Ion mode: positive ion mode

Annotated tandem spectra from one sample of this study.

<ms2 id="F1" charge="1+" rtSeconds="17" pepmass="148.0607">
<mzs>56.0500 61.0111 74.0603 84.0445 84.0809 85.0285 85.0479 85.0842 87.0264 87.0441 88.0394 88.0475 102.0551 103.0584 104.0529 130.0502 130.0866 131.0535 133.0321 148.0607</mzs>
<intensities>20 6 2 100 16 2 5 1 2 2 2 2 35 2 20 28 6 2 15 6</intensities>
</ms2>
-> The ion is C5H10NO4+.
Fragment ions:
- 148.0607 precursor
- 130.0502 C5H8NO3+ (loss of H2O)
- 102.0551 C4H8NO2+ (loss of CH2O2)
- 84.0445 C4H6NO+ (loss of CH2O2 + H2O)
- 56.0500 C3H6N+ (loss of C2H4O4)

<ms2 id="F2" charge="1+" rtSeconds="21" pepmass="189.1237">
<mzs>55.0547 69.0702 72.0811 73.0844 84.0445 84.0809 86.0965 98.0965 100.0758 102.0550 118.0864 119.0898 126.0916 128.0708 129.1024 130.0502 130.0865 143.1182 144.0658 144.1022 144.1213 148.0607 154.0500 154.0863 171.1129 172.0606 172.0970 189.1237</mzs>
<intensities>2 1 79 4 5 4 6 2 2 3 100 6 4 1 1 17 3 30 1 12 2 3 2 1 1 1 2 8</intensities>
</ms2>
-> Level 3: related to the [M+H]+ ion of Gly-Val, CC(C)C(NC(=O)CN)C(=O)O, with +CH2 (+14.0157 Da). 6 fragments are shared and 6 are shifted. So [M+H]+ of C8H16N2O3. Most simply one more CH2 (methylated form or homolog), position undetermined. Treat the relationship as a lead only.
Fragment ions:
- 189.1237 precursor
- 171.1129 C8H15N2O2+ (loss of H2O)
- 144.1022 C7H14NO2+ (loss of CH3NO)
- 143.1182 C7H15N2O+ (loss of CH2O2)
- 130.0865 C6H12NO2+ (loss of C2H5NO)
- 129.1024 C6H13N2O+ (loss of C2H4O2)
- 128.0708 C6H10NO2+ (loss of C2H7NO)
- 118.0864 C5H12NO2+ (loss of C3H5NO)
- 98.0965 C6H12N+ (loss of C2H5NO3)
- 86.0965 C5H12N+
- 84.0809 C5H10N+
- 84.0445 C4H6NO+
- 72.0811 C4H10N+
- 69.0702 C5H9+
- 55.0547 C4H7+

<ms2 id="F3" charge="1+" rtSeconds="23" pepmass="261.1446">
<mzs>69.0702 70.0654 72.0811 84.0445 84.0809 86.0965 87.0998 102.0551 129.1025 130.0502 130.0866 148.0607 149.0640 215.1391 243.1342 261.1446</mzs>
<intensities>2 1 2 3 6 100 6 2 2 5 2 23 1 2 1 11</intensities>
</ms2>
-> [M+H]+, C11H20N2O5, CC(C)CC(N)C(=O)NC(CCC(=O)O)C(=O)O, Leu-Glu [level 2] Regioisomers cannot be ruled out by MS2.
Fragment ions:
- 261.1446 precursor
- 243.1342 C11H19N2O4+ (loss of H2O)
- 215.1391 C10H19N2O3+ (loss of CH2O2)
- 148.0607 C5H10NO4+
- 130.0866 C6H12NO2+
- 130.0502 C5H8NO3+
- 129.1025 C6H13N2O+
- 102.0551 C4H8NO2+
- 86.0965 C5H12N+
- 84.0809 C5H10N+
- 84.0445 C4H6NO+
- 72.0811 C4H10N+
- 70.0654 C4H8N+
- 69.0702 C5H9+

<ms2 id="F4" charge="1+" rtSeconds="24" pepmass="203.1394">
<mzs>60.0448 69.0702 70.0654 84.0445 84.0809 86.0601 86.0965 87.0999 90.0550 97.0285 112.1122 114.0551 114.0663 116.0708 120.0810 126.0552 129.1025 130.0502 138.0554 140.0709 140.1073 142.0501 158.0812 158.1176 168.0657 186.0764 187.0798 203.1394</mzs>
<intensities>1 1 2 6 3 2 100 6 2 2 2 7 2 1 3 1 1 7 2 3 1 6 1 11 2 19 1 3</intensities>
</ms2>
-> Ion C9H19N2O3+, likely [M+H]+ of C9H18N2O3; structure open.
Fragment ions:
- 203.1394 precursor
- 158.1176 C8H16NO2+ (loss of CH3NO)
- 130.0502 C5H8NO3+ (loss of C4H11N)
- 114.0551 C5H8NO2+ (loss of C4H11NO)
- 86.0965 C5H12N+
- 84.0445 C4H6NO+
Ranked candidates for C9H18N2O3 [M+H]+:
- Leu-ala, CC(C)CC(N)C(=O)NC(C)C(=O)O: 0.22
- H-ile-ala-oh, CCC(C)C(N)C(=O)NC(C)C(=O)O: 0.06
- something else: 0.72

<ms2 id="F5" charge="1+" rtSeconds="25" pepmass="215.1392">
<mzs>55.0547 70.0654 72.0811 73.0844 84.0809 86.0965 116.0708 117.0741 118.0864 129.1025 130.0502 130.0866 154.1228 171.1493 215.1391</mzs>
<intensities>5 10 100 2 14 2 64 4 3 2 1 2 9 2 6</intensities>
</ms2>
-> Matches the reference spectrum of Valylproline. Formula C10H18N2O3, ion [M+H]+, structure CC(C)C(N)C(=O)N1CCCC1C(=O)O.
Fragment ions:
- 215.1391 precursor
- 130.0866 C6H12NO2+ (loss of C4H7NO)
- 129.1025 C6H13N2O+ (loss of C4H6O2)
- 118.0864 C5H12NO2+ (loss of C5H7NO)
- 116.0708 C5H10NO2+ (piece *N1CCCC1C(=O)O)
- 86.0965 C5H12N+
- 84.0809 C5H10N+
- 72.0811 C4H10N+ valine immonium
- 70.0654 C4H8N+ pyrrolinium (proline/pyrrolidine immonium)
- 55.0547 C4H7+

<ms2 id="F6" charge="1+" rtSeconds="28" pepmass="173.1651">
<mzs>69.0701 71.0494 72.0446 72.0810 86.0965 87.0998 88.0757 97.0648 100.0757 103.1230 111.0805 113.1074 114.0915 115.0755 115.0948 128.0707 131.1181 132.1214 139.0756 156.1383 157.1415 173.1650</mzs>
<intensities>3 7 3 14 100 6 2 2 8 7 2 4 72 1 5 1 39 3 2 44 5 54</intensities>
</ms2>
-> The ion is C9H21N2O+.
Fragment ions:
- 173.1650 precursor
- 156.1383 C9H18NO+ (loss of NH3)
- 131.1181 C6H15N2O+ (loss of C3H6)
- 114.0915 C6H12NO+ (loss of C3H9N)
- 113.1074 C6H13N2+ (loss of C3H8O)
- 103.1230 C5H15N2+ (loss of C4H6O)
- 100.0757 C5H10NO+ (loss of C4H11N)
- 86.0965 C5H12N+ (loss of C4H9NO)
- 72.0810 C4H10N+
- 71.0494 C4H7O+

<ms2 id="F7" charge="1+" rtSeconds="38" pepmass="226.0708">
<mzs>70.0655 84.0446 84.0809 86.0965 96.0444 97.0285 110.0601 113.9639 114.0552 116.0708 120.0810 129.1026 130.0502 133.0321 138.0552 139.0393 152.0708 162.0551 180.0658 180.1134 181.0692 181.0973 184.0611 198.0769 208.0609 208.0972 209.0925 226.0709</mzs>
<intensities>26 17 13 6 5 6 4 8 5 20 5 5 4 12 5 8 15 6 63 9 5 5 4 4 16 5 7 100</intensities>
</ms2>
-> The ion is C10H12NO5+.
Fragment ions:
- 226.0709 precursor
- 208.0609 C10H10NO4+ (loss of H2O)
- 198.0769 C9H12NO4+ (loss of CO)
- 184.0611 C8H10NO4+ (loss of C2H2O)
- 180.0658 C9H10NO3+ (loss of CH2O2)
- 162.0551 C9H8NO2+ (loss of CH2O2 + H2O)
- 152.0708 C8H10NO2+ (loss of C2H2O3)
- 139.0393 C7H7O3+ (loss of C3H5NO2)
- 138.0552 C7H8NO2+ (loss of C3H4O3)
- 130.0502 C5H8NO3+ (loss of C5H4O2)
- 120.0810 C8H10N+
- 114.0552 C5H8NO2+
- 110.0601 C6H8NO+
- 97.0285 C5H5O2+
- 96.0444 C5H6NO+
- 84.0446 C4H6NO+
- 70.0655 C4H8N+

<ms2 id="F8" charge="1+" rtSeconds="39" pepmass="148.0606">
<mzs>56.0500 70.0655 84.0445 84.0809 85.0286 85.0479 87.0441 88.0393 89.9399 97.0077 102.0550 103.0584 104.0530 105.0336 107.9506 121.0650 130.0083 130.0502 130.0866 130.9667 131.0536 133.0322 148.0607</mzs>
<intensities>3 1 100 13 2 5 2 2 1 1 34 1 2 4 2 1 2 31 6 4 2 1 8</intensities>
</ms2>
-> Putatively glutamic acid (C5H9NO4, [M+H]+): O=C(O)CCC(N)C(=O)O Regioisomers cannot be ruled out by MS2.
Fragment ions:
- 148.0607 precursor
- 130.0502 C5H8NO3+ (loss of H2O)
- 102.0550 C4H8NO2+ (loss of CH2O2)
- 85.0286 C4H5O2+ (loss of CH5NO2)
- 84.0445 C4H6NO+ (loss of CH2O2 + H2O)
- 56.0500 C3H6N+ (loss of C2H4O4)

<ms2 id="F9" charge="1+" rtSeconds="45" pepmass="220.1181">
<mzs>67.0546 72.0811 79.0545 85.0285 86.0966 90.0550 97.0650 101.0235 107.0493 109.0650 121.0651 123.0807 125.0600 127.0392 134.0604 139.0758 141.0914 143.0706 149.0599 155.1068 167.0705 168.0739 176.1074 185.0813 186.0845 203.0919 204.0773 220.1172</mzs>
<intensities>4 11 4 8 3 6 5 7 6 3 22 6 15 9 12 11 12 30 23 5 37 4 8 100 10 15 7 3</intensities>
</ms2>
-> Ion C9H18NO5+, likely [M+NH4]+ of C9H14O5; structure open.
Fragment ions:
- 220.1172 precursor
- 203.0919 C9H15O5+ (loss of NH3)
- 185.0813 C9H13O4+ (loss of H2O + NH3)
- 167.0705 C9H11O3+ (loss of 2 H2O + NH3)
- 149.0599 C9H9O2+ (loss of H9NO3)
- 143.0706 C7H11O3+ (loss of C2H7NO2)
- 141.0914 C8H13O2+ (loss of CH5NO3)
- 139.0758 C8H11O2+ (loss of CH7NO3)
- 127.0392 C6H7O3+ (loss of C3H11NO2)
- 125.0600 C7H9O2+ (loss of C2H9NO3)
- 123.0807 C8H11O+ (loss of CH7NO4)
- 121.0651 C8H9O+ (loss of CH9NO4)
- 107.0493 C7H7O+
- 101.0235 C4H5O3+
- 97.0650 C6H9O+
- 85.0285 C4H5O2+
- 79.0545 C6H7+
Ranked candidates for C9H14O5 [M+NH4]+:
- 3-hydroxy-4-(6-oxooxan-2-yl)butanoic acid, O=C(O)CC(O)CC1CCCC(=O)O1: 0.04
- 4-oxononanedioic acid, O=C(O)CCCCC(=O)CCC(=O)O: 0.04
- O=C(O)CCC1CCC(CC(=O)O)O1 (in silico): 0.03
- something else: 0.89

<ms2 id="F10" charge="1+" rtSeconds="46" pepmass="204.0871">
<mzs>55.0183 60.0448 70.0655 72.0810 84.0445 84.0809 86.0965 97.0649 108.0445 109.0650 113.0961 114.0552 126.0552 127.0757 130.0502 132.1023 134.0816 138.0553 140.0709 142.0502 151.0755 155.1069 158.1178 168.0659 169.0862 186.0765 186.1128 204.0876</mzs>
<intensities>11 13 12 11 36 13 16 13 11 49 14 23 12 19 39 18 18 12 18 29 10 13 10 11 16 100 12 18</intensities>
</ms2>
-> The ion is C8H14NO5+.
Fragment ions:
- 204.0876 precursor
- 186.0765 C8H12NO4+ (loss of H2O)
- 168.0659 C8H10NO3+ (loss of 2 H2O)
- 142.0502 C6H8NO3+ (loss of C2H6O2)
- 140.0709 C7H10NO2+ (loss of CH2O2 + H2O)
- 138.0553 C7H8NO2+ (loss of CH6O3)
- 134.0816 C5H12NO3+ (loss of C3H2O2)
- 132.1023 C6H14NO2+ (loss of C2O3)
- 130.0502 C5H8NO3+ (loss of C3H6O2)
- 127.0757 C7H11O2+ (loss of CH3NO3)
- 126.0552 C6H8NO2+ (loss of C2H6O3)
- 114.0552 C5H8NO2+ (loss of C3H6O3)
- 113.0961 C7H13O+ (loss of CHNO4)
- 109.0650 C7H9O+ (loss of CH5NO4)
- 108.0445 C6H6NO+ (loss of C2H8O4)
- 97.0649 C6H9O+
- 86.0965 C5H12N+
- 84.0809 C5H10N+
- 84.0445 C4H6NO+
- 72.0810 C4H10N+
- 70.0655 C4H8N+
- 60.0448 C2H6NO+
- 55.0183 C3H3O+

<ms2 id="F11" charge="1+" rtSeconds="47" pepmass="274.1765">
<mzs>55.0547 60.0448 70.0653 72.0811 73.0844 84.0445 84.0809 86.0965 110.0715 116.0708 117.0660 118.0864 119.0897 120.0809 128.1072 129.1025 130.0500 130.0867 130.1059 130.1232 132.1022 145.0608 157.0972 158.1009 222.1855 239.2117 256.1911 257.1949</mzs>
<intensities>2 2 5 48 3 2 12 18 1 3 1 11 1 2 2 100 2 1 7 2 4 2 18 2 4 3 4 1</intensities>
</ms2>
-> Ion C12H24N3O4+, likely [M+H]+ of C12H23N3O4; structure open.
Fragment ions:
- 157.0972 C7H13N2O2+
- 129.1025 C6H13N2O+
- 118.0864 C5H12NO2+
- 86.0965 C5H12N+
- 84.0809 C5H10N+
- 72.0811 C4H10N+
- 70.0653 C4H8N+
Ranked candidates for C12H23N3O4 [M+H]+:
- Gly-Val-Val, CC(C)C(NC(=O)C(NC(=O)CN)C(C)C)C(=O)O: 0.45
- Val-Gly-Val, CC(C)C(N)C(=O)NCC(=O)NC(C(=O)O)C(C)C: 0.05
- something else: 0.50

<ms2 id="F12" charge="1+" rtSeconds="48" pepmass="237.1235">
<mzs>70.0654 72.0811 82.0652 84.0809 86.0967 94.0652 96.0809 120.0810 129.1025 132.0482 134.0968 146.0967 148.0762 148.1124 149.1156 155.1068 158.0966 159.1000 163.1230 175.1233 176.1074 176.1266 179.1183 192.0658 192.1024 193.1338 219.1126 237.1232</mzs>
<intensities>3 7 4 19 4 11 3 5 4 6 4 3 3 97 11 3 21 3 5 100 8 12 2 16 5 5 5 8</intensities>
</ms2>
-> The ion is C12H17N2O3+.
Fragment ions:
- 237.1232 precursor
- 219.1126 C12H15N2O2+ (loss of H2O)
- 193.1338 C11H17N2O+ (loss of CO2)
- 192.1024 C11H14NO2+ (loss of CH3NO)
- 192.0658 C10H10NO3+ (loss of C2H7N)
- 176.1074 C11H14NO+ (loss of CH3NO2)
- 175.1233 C11H15N2+ (loss of CH2O3)
- 163.1230 C10H15N2+ (loss of C2H2O3)
- 158.0966 C11H12N+ (loss of CH5NO3)
- 148.1124 C10H14N+ (loss of C2H3NO3)
- 134.0968 C9H12N+
- 120.0810 C8H10N+
- 94.0652 C6H8N+
- 84.0809 C5H10N+
- 82.0652 C5H8N+
- 72.0811 C4H10N+
Ranked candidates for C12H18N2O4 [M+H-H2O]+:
- pyrraline, NC(CCCCn1c(C=O)ccc1CO)C(=O)O: 0.25
- something else: 0.75
